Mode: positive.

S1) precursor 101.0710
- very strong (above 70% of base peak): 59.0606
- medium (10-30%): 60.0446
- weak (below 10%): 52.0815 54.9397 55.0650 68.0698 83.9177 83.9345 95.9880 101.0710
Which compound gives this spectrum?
Composition C4H9N2O+; not identified further. Confidence 0.99. Eluted at 167 s.
Fragment ions: 59.0606 C2H7N2+ (C2H2O lost) | 60.0446 C2H6NO+ (C2H3N lost) | 101.0710 C4H9N2O+ precursor

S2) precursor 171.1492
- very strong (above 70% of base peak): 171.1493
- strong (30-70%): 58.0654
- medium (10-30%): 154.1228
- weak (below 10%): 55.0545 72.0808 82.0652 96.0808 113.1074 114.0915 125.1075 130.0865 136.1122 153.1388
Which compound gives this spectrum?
Ion C9H19N2O+, likely [M+H]+ of C9H18N2O; structure open. Confidence 0.98. Eluted at 170 s.
Ranked candidates for C9H18N2O [M+H]+: CC1(C)CC(=NO)CC(C)(C)N1, p=38% | other, p=62%
Fragment ions: 58.0654 C3H8N+ | 96.0808 C6H10N+ (C3H9NO lost) | 113.1074 C6H13N2+ (C3H6O lost) | 114.0915 C6H12NO+ (C3H7N lost) | 125.1075 C7H13N2+ (C2H6O lost) | 153.1388 C9H17N2+ (H2O lost) | 154.1228 C9H16NO+ (NH3 lost) | 171.1493 C9H19N2O+ precursor

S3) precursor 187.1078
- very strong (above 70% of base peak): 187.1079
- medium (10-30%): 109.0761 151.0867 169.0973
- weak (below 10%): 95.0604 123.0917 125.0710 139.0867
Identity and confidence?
Ion C8H15N2O3+, likely [M+H]+ of C8H14N2O3; structure open. Class: Azoles. Confidence 0.92. Eluted at 173 s.
Fragment ions: 95.0604 C5H7N2+ (C3H8O3 lost) | 109.0761 C6H9N2+ (C2H6O3 lost) | 123.0917 C7H11N2+ (CH2O2 + H2O lost) | 125.0710 C6H9N2O+ (C2H6O2 lost) | 139.0867 C7H11N2O+ (CH4O2 lost) | 151.0867 C8H11N2O+ (2 H2O lost) | 169.0973 C8H13N2O2+ (H2O lost) | 187.1079 C8H15N2O3+ precursor

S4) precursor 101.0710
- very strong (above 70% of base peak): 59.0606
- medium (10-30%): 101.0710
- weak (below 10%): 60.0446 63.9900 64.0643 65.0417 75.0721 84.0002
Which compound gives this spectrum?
Ion C4H9N2O+, likely [M+H]+ of C4H8N2O; structure open. Class: Carboxylic acids and derivatives. Confidence 0.96. Eluted at 174 s.
Fragment ions: 59.0606 C2H7N2+ (C2H2O lost) | 60.0446 C2H6NO+ (C2H3N lost) | 101.0710 C4H9N2O+ precursor

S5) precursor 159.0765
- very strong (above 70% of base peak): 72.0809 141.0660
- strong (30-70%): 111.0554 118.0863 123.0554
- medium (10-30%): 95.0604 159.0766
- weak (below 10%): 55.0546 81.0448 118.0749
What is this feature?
Ion C6H11N2O3+, likely [M+H]+ of C6H10N2O3; structure open. Confidence 0.95. Eluted at 176 s.
Ranked candidates for C6H10N2O3 [M+H]+: 1-(1H-imidazol-4-yl)propane-1,2,3-triol, OCC(O)C(O)c1c[nH]cn1, p=53% | other, p=47%
Fragment ions: 72.0809 C4H10N+ (C2HNO3 lost) | 81.0448 C4H5N2+ (C2H6O3 lost) | 95.0604 C5H7N2+ (CH2O2 + H2O lost) | 111.0554 C5H7N2O+ (CH4O2 lost) | 123.0554 C6H7N2O+ (2 H2O lost) | 141.0660 C6H9N2O2+ (H2O lost) | 159.0766 C6H11N2O3+ precursor

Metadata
Organism: Komagataella phaffii
Acquired on: Q Exactive HF
Sample metadata: method: ZIC-pHILIC positive DDA low mass range, NCE 30
Study: Komagataella phaffii metabolites Zic-pHILIC
Keywords: yeast, HILIC, metabolites
Accession: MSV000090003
